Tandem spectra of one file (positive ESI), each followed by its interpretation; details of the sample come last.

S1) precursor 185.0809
strong (>30%): 125.0598 [C7H9O2+ (loss of C2H4O2)] 153.0546 [C8H9O3+ (loss of CH4O)] 154.0625 [C8H10O3+•]
medium (5-30%): 123.0442 [C7H7O2+ (loss of C2H6O2)] 124.0475 169.0494 170.0570 185.0807 [C9H13O4+ precursor]
weak (<5%): 95.0496 96.0528 110.0365 139.0390 [C7H7O3+ (loss of C2H6O)]
Annotation: [M+H]+ of 3,4,5-Trimethoxyphenol (C9H12O4); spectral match. COc1cc(O)cc(OC)c1OC. Retention time: 2.0 min.

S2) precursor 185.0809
strong (>30%): 125.0598 [C7H9O2+ (loss of C2H4O2)] 153.0545 [C8H9O3+ (loss of CH4O)] 154.0625 [C8H10O3+•]
medium (5-30%): 110.0364 169.0494 170.0571 185.0808 [C9H13O4+ precursor]
weak (<5%): 63.9869 139.0387 [C7H7O3+ (loss of C2H6O)]
Annotation: C9H12O4, seen as [M+H]+. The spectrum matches 3,4,5-Trimethoxyphenol, COc1cc(O)cc(OC)c1OC (MSI level 2). Retention time: 2.0 min.

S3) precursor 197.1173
strong (>30%): 107.0858 [C8H11+ (loss of C3H6O3)] 133.1012 135.1169 161.0961 [C11H13O+ (loss of 2 H2O)] 179.1066 [C11H15O2+ (loss of H2O)] 197.1172 [C11H17O3+ precursor]
medium (5-30%): 93.0703 [C7H9+] 121.0649 [C8H9O+ (loss of C3H8O2)] 151.1117 [C10H15O+ (loss of CH2O2)] 180.1100
weak (<5%): 95.0496 [C6H7O+] 105.0701 [C8H9+ (loss of C3H8O3)] 109.1014 [C8H13+ (loss of C3H4O3)] 119.0857 [C9H11+ (loss of C2H6O3)] 136.1201 137.0961 [C9H13O+ (loss of C2H4O2)]
Annotation: [M+H]+ of Loliolide (C11H16O3); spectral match. CC1(C)CC(O)CC2(C)OC(=O)C=C12. Retention time: 2.2 min.

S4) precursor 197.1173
strong (>30%): 107.0859 [C8H11+ (loss of C3H6O3)] 133.1013 135.1170 161.0962 [C11H13O+ (loss of 2 H2O)] 179.1068 [C11H15O2+ (loss of H2O)] 197.1174 [C11H17O3+ precursor]
medium (5-30%): 93.0704 [C7H9+] 105.0704 [C8H9+ (loss of C3H8O3)] 121.0651 [C8H9O+ (loss of C3H8O2)] 151.1118 [C10H15O+ (loss of CH2O2)] 180.1103
weak (<5%): 95.0497 [C6H7O+] 109.1015 [C8H13+ (loss of C3H4O3)] 119.0858 [C9H11+ (loss of C2H6O3)] 136.1204 137.0961 [C9H13O+ (loss of C2H4O2)]
Annotation: Loliolide, C11H16O3, [M+H]+, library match (level 2). SMILES CC1(C)CC(O)CC2(C)OC(=O)C=C12. Class: Organoheterocyclic compounds / Benzofurans. Retention time: 2.3 min.

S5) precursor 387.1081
strong (>30%): 114.0916 131.0493 [C9H7O+] 162.0675 [C10H10O2+•] 337.0706 [C19H13O6+ (loss of CH6O2)]
medium (5-30%): 105.0702 [C8H9+] 130.0415 [C9H6O+•] 133.0652 [C9H9O+] 137.0598 [C8H9O2+] 145.0649 [C10H9O+] 147.0439 [C9H7O2+] 150.0674 [C9H10O2+•] 161.0600 [C10H9O2+] 163.0718 179.0338 [C9H7O4+] 207.0286 [C10H7O5+] 209.0443 [C10H9O5+] 221.0597 [C15H9O2+] 249.0549 [C16H9O3+] 250.0622 277.0490 [C17H9O4+] 309.1641 327.1733
Annotation: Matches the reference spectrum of Cleomiscosin A. Formula C20H18O8, ion [M+H]+, structure COc1cc(C2Oc3c(OC)cc4ccc(=O)oc4c3OC2CO)ccc1O. Compound class: Lignans, neolignans and related compounds > Coumarinolignans. Retention time: 3.0 min.

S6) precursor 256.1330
strong (>30%): 105.0338 [C7H5O+ benzoyl] 117.0700 [C9H9+]
medium (5-30%): 91.0546 [C7H7+ benzyl/tropylium] 134.0964 [C9H12N+]
weak (<5%): 106.0370 238.1224 [C16H16NO+ (loss of H2O)]
Annotation: [M+H]+ of N-Benzoyl-L-phenylalaninol (C16H17NO2); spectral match. C(c1ccccc1)C(CO)NC(=O)c1ccccc1. Belongs to Benzenoids > Benzene and substituted derivatives. Retention time: 3.1 min.

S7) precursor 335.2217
strong (>30%): 81.0704 [C6H9+] 93.0703 [C7H9+] 95.0859 [C7H11+] 105.0703 [C8H9+] 107.0859 [C8H11+] 109.1014 [C8H13+] 119.0858 [C9H11+] 121.1013 133.1011 135.0804 [C9H11O+] 147.1165 149.0961 [C10H13O+] 151.0754 159.1168 161.1322 201.1635 [C15H21+] 229.1586 [C16H21O+] 257.1900 271.2050 [C19H27O+ (loss of CH2O2 + H2O)] 299.2006 317.2109 335.2205 [C20H31O4+ precursor]
Annotation: Tentative: 7-hydroxy-1,4a-dimethyl-9-oxo-7-propan-2-yl-2,3,4,4b,5,6,10,10a-octahydrophenanthrene-1-carboxylic acid (C20H30O4, [M+H]+), CC(C)C1(O)C=C2C(=O)CC3C(C)(C(=O)O)CCCC3(C)C2CC1, or a close isomer. (Prenol lipids). Retention time: 3.1 min.

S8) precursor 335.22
strong (>30%): 64.0743 81.0703 [C6H9+] 93.0705 [C7H9+] 95.0859 [C7H11+] 105.0703 [C8H9+] 107.0859 [C8H11+] 109.1014 [C8H13+] 119.0859 [C9H11+] 121.1014 123.0807 [C8H11O+] 131.0858 [C10H11+] 133.1011 135.0807 [C9H11O+] 145.1013 147.0806 [C10H11O+] 147.1168 149.0961 [C10H13O+] 159.1166 161.0962 [C11H13O+] 299.2001 317.2100 335.2215 [C20H31O4+ precursor]
Annotation: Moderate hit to 7-hydroxy-1,4a-dimethyl-9-oxo-7-propan-2-yl-2,3,4,4b,5,6,10,10a-octahydrophenanthrene-1-carboxylic acid, C1(C)(C(=O)O)CCCC2(C)C3CCC(O)(C(C)C)C=C3C(=O)CC12; C20H30O4 as [M+H]+. The formula is firmer than the structure. Retention time: 3.2 min.

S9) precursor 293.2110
strong (>30%): 55.0549 [C4H7+] 67.0548 [C5H7+] 69.0704 [C5H9+] 79.0546 [C6H7+] 81.0703 [C6H9+] 83.0860 [C6H11+] 91.0545 [C7H7+] 93.0702 [C7H9+] 95.0858 [C7H11+] 97.1015 [C7H13+] 105.0701 [C8H9+] 107.0857 [C8H11+] 109.1013 [C8H13+] 119.0854 [C9H11+] 121.1012 125.0961 [C8H13O+] 133.1010 147.1167 149.0959 [C10H13O+] 275.2002 [C18H27O2+ (loss of H2O)]
medium (5-30%): 109.0650 [C7H9O+] 145.1011
Annotation: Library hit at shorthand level: FA 18:3;O2 | C18H30O4 | [M+H-H2O]+. Class: fatty acid. Retention time: 3.3 min.

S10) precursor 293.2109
strong (>30%): 55.0549 [C4H7+] 67.0548 [C5H7+] 69.0705 [C5H9+] 79.0547 [C6H7+] 81.0703 [C6H9+] 83.0860 [C6H11+] 91.0546 [C7H7+] 93.0703 [C7H9+] 95.0859 [C7H11+] 97.1015 [C7H13+] 105.0701 [C8H9+] 107.0858 [C8H11+] 109.1014 [C8H13+] 119.0857 [C9H11+] 121.1012 133.1012 147.1168 149.0960 [C10H13O+] 275.2002 [C18H27O2+ (loss of H2O)]
medium (5-30%): 97.0651 [C6H9O+] 109.0650 [C7H9O+] 145.1011
Annotation: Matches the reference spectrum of FA 18:3;O2: C18H30O4, ion [M+H-H2O]+. (fatty acid). Retention time: 3.3 min.

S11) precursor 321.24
strong (>30%): 81.0704 [C6H9+] 93.0704 [C7H9+] 95.0859 [C7H11+] 105.0702 [C8H9+] 107.0858 [C8H11+] 109.1015 [C8H13+] 119.0857 [C9H11+] 121.1014 123.1171 131.0856 [C10H11+] 133.1013 135.1170 145.1012 147.1169 159.1169 161.1326 171.1170 [C13H15+] 185.1326 201.1639 227.1796 [C17H23+ (loss of C3H10O3)] 245.1899 285.2206 [C20H29O+ (loss of 2 H2O)]
Annotation: Tentative: aphidicolin (C20H34O4, [M+H-H2O]+), CC1(CO)C(O)CCC2(C)C1CCC1CC3CC12CCC3(O)CO, or a close isomer. Retention time: 3.4 min.

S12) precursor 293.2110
strong (>30%): 55.0549 [C4H7+] 67.0548 [C5H7+] 69.0705 [C5H9+] 71.0496 [C4H7O+] 79.0548 [C6H7+] 81.0703 [C6H9+] 91.0546 [C7H7+] 93.0702 [C7H9+] 95.0494 [C6H7O+] 95.0859 [C7H11+] 105.0700 [C8H9+] 107.0858 [C8H11+] 109.1013 [C8H13+] 119.0856 [C9H11+] 121.1013 123.0804 [C8H11O+] 131.0855 [C10H11+] 133.1010 145.1013 147.1165 275.2003 [C18H27O2+ (loss of H2O)] 293.2106 [C18H29O3+ precursor]
Annotation: [M+H-H2O]+ of FA 18:3;O2, C18H30O4; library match, given at the level the spectrum supports. Retention time: 3.4 min.

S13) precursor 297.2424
strong (>30%): 67.0548 [C5H7+] 69.0704 [C5H9+] 81.0703 [C6H9+] 93.0703 [C7H9+] 95.0858 [C7H11+] 107.0858 [C8H11+] 109.1013 [C8H13+] 121.1010 135.1167 236.9834
medium (5-30%): 64.9146 71.0495 [C4H7O+] 79.0546 [C6H7+] 83.0857 [C6H11+] 97.1017 [C7H13+] 119.0856 [C9H11+] 123.0806 123.1163 133.1010 139.0753 147.1165 192.9616
Annotation: FA 18:2;O, C18H32O3, [M+H]+ (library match). Compound class: fatty acid. Retention time: 3.5 min.

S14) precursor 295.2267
strong (>30%): 55.0185 55.0550 [C4H7+] 67.0548 [C5H7+] 69.0705 [C5H9+] 71.0861 [C5H11+] 79.0547 [C6H7+] 81.0703 [C6H9+] 83.0860 [C6H11+] 91.0546 [C7H7+] 93.0702 [C7H9+] 95.0858 [C7H11+] 97.0651 [C6H9O+] 99.0808 [C6H11O+] 107.0857 [C8H11+] 109.1014 [C8H13+] 111.0807 121.1012 133.1010 147.1168 151.1116 [C10H15O+] 165.1275 [C11H17O+] 234.9881
Annotation: Lipid FA 18:3;O (C18H30O3, [M+H]+), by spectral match. Retention time: 3.5 min.

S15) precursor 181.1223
strong (>30%): 135.1169 181.1223 [C11H17O2+ precursor]
medium (5-30%): 93.0703 [C7H9+ (loss of C4H8O2)] 95.0859 [C7H11+ (loss of C4H6O2)] 107.0858 [C8H11+ (loss of C3H6O2)] 121.1014 139.0754 [C8H11O2+ (loss of C3H6)] 145.1012 163.1117 [C11H15O+ (loss of H2O)]
weak (<5%): 59.0497 [C3H7O+] 81.0705 [C6H9+] 84.9602 109.1015 [C8H13+ (loss of C3H4O2)] 119.0856 [C9H11+ (loss of C2H6O2)] 123.0805 [C8H11O+ (loss of C3H6O)] 125.0599 [C7H9O2+ (loss of C4H8)] 136.1198 137.1326 [C10H17+ (loss of CO2)] 152.9507 153.1278 [C10H17O+ (loss of CO)] 157.0109 164.1151
Annotation: Putatively Dihydroactinidiolide (C11H16O2, [M+H]+): CC1(C)CCCC2(C)OC(=O)C=C12. (Benzofurans). Retention time: 3.7 min.

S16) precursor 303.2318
strong (>30%): 81.0704 [C6H9+] 93.0703 [C7H9+] 95.0859 [C7H11+] 107.0859 [C8H11+] 109.1015 119.0857 [C9H11+] 121.1013 133.1012 135.1168 137.0961 145.1011 147.1168 151.1116 [C10H15O+] 161.1324 177.1273 [C12H17O+] 201.1637 227.1794 [C17H23+ (loss of C3H8O2)] 229.1585 [C16H21O+ (loss of C4H10O)] 245.1898 [C17H25O+ (loss of C3H6O)] 267.2106 [C20H27+ (loss of 2 H2O)] 285.2209 [C20H29O+ (loss of H2O)] 303.2317 [C20H31O2+ precursor]
Annotation: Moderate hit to Mibolerone, CC1CC2=CC(=O)CCC2C2CCC3(C)C(CCC3(C)O)C12; C20H30O2 as [M+H]+. The formula is firmer than the structure. Retention time: 3.7 min.

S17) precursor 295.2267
strong (>30%): 55.0186 [C3H3O+] 55.0550 [C4H7+] 67.0549 [C5H7+] 69.0705 [C5H9+] 71.0862 [C5H11+] 79.0548 [C6H7+] 81.0704 [C6H9+] 83.0861 [C6H11+] 93.0703 [C7H9+] 95.0859 [C7H11+] 97.0652 [C6H9O+] 107.0860 [C8H11+] 109.1015 [C8H13+] 111.0807 [C7H11O+] 121.1014 133.1013 147.1169 151.1121 [C10H15O+] 165.1275 [C11H17O+] 277.2160 [C18H29O2+ (loss of H2O)]
medium (5-30%): 91.0548 [C7H7+] 135.1171
Annotation: Formula C18H30O3 ([M+H]+), rings plus double bonds: 4. No structure assigned. Retention time: 3.9 min.

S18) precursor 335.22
strong (>30%): 63.8935 81.0704 [C6H9+] 93.0704 [C7H9+] 95.0859 [C7H11+] 105.0702 [C8H9+] 107.0859 [C8H11+] 109.1015 [C8H13+] 111.0808 [C7H11O+] 119.0858 [C9H11+] 121.1014 133.1012 135.0806 [C9H11O+] 135.1168 145.1011 147.1170 149.0962 [C10H13O+] 151.0754 [C9H11O2+] 159.1167 161.1324 257.1898 [C18H25O+ (loss of C2H6O3)] 299.2002 [C20H27O2+ (loss of 2 H2O)] 335.2214 [C20H31O4+ precursor]
Annotation: C20H31O4+ fits the precursor and fragments; [M+H]+ of C20H30O4. Structure not assigned. Retention time: 3.9 min.

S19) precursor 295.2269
strong (>30%): 55.0186 55.0550 [C4H7+] 63.8888 67.0549 [C5H7+] 69.0705 [C5H9+] 79.0548 [C6H7+] 81.0704 [C6H9+] 83.0860 [C6H11+] 93.0704 [C7H9+] 95.0859 [C7H11+] 97.1016 [C7H13+] 107.0858 [C8H11+] 109.1014 [C8H13+] 119.0857 [C9H11+] 121.1013 123.0807 [C8H11O+] 135.1170 137.0961 [C9H13O+] 151.1118 [C10H15O+] 277.2161 [C18H29O2+ (loss of H2O)]
medium (5-30%): 91.0546 [C7H7+] 125.0963 [C8H13O+]
Annotation: FA 18:3;O, C18H30O3, [M+H]+ (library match). Retention time: 3.9 min.

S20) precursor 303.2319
strong (>30%): 81.0704 [C6H9+] 95.0860 [C7H11+] 107.0860 [C8H11+] 109.1016 121.1014 133.1012 135.1169 137.0964 145.1011 147.1171 151.1118 [C10H15O+] 161.1326 165.1275 177.1276 [C12H17O+] 187.1484 [C14H19+] 201.1639 227.1794 [C17H23+ (loss of C3H8O2)] 229.1588 [C16H21O+ (loss of C4H10O)] 245.1899 [C17H25O+ (loss of C3H6O)] 267.2112 [C20H27+ (loss of 2 H2O)] 285.2214 [C20H29O+ (loss of H2O)] 303.2322 [C20H31O2+ precursor]
Annotation: Tentative: Mibolerone (C20H30O2, [M+H]+), CC1CC2=CC(=O)CCC2C2CCC3(C)C(CCC3(C)O)C12, or a close isomer. Retention time: 4.0 min.

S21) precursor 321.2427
strong (>30%): 81.0704 [C6H9+] 93.0703 [C7H9+] 95.0860 [C7H11+] 107.0859 [C8H11+] 109.1015 [C8H13+] 111.0808 [C7H11O+] 119.0859 [C9H11+] 121.1014 123.0806 [C8H11O+] 123.1170 133.1013 147.1170 161.1324 321.2425 [C20H33O3+ precursor]
medium (5-30%): 105.0702 [C8H9+] 125.0962 135.1169 137.0959 [C9H13O+] 145.1012 149.1325 151.1116 159.1171
Annotation: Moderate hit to Grindelic acid, O1C(C)(CC(=O)O)CCC12C(C)=CCC1C(C)(C)CCCC12C; C20H32O3 as [M+H]+. The formula is firmer than the structure. Retention time: 4.2 min.

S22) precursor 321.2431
strong (>30%): 60.0564 81.0704 [C6H9+] 93.0703 [C7H9+] 95.0860 [C7H11+] 105.0702 [C8H9+] 107.0859 [C8H11+] 109.1015 [C8H13+] 111.0808 [C7H11O+] 119.0859 [C9H11+] 121.1014 123.0806 [C8H11O+] 123.1170 133.1011 135.1170 147.1169 161.1326 170.1288 321.2420 [C20H33O3+ precursor]
medium (5-30%): 137.0960 [C9H13O+] 159.1168 173.1326 [C13H17+] 304.2381
Annotation: Formula C20H32O3, ion [M+H]+. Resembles Grindelic acid (CC1=CCC2C(C)(C)CCCC2(C)C12CCC(C)(CC(=O)O)O2) but not peak for peak; possibly an isomer. Retention time: 4.2 min.

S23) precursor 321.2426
strong (>30%): 81.0705 [C6H9+] 93.0704 [C7H9+] 95.0860 [C7H11+] 107.0860 [C8H11+] 109.1015 [C8H13+] 119.0859 [C9H11+] 121.1015 133.1012 135.0806 [C9H11O+] 135.1170 159.1173 161.1327 257.1904
medium (5-30%): 69.0706 [C5H9+] 105.0702 [C8H9+] 111.0809 [C7H11O+] 123.1170 145.1016 147.1171 149.0961 [C10H13O+] 153.0913 321.2430 [C20H33O3+ precursor]
Annotation: Tentative: 5-(1,2,4a,5-tetramethyl-7-oxo-3,4,8,8a-tetrahydro-2H-naphthalen-1-yl)-3-methylpentanoic acid (C20H32O3, [M+H]+), CC1=CC(=O)CC2C1(C)CCC(C)C2(C)CCC(C)CC(=O)O, or a close isomer. Compound class: Lipids and lipid-like molecules / Prenol lipids. Retention time: 4.4 min.

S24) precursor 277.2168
strong (>30%): 67.0551 [C5H7+] 69.0707 [C5H9+] 71.0863 [C5H11+] 79.0550 [C6H7+] 81.0706 [C6H9+] 93.0705 [C7H9+] 95.0862 [C7H11+] 107.0861 [C8H11+] 121.1017 133.1016 135.1172 149.1328 277.2166 [C18H29O2+ precursor]
medium (5-30%): 55.0551 [C4H7+] 83.0863 [C6H11+] 91.0549 [C7H7+] 99.0812 [C6H11O+] 105.0705 [C8H9+] 109.1018 [C8H13+] 119.0861 [C9H11+] 147.1173 163.1121 [C11H15O+]
Annotation: [M+H]+ of FA 18:4, C18H28O2; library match, given at the level the spectrum supports. (fatty acid). Retention time: 4.6 min.

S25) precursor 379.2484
strong (>30%): 95.0861 [C7H11+] 107.0860 [C8H11+] 119.0859 [C9H11+] 121.1016 133.1014 135.0807 [C9H11O+] 147.1171 161.1327
medium (5-30%): 81.0705 [C6H9+] 93.0704 [C7H9+] 105.0704 [C8H9+] 109.1017 [C8H13+] 123.1172 135.1171 137.0963 139.0757 145.1014 149.0963 [C10H13O+] 153.0913 159.1171 187.1485 [C14H19+] 283.2060
Annotation: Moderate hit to 5-[5-(acetyloxymethyl)-1,2,4a-trimethyl-7-oxo-3,4,8,8a-tetrahydro-2H-naphthalen-1-yl]-3-methylpentanoic acid, CC(=O)OCC1=CC(=O)CC2C1(C)CCC(C)C2(C)CCC(C)CC(=O)O; C22H34O5 as [M+H]+. The formula is firmer than the structure. Retention time: 4.6 min.

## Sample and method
Organism or sample type: Euphorbiaceae
Mass spectrometer: Q-Exactive Plus
Preparation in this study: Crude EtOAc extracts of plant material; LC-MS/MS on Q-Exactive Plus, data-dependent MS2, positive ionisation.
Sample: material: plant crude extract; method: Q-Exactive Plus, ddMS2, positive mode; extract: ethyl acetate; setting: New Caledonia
Data set: New Caledonian Euphorbiaceae part2
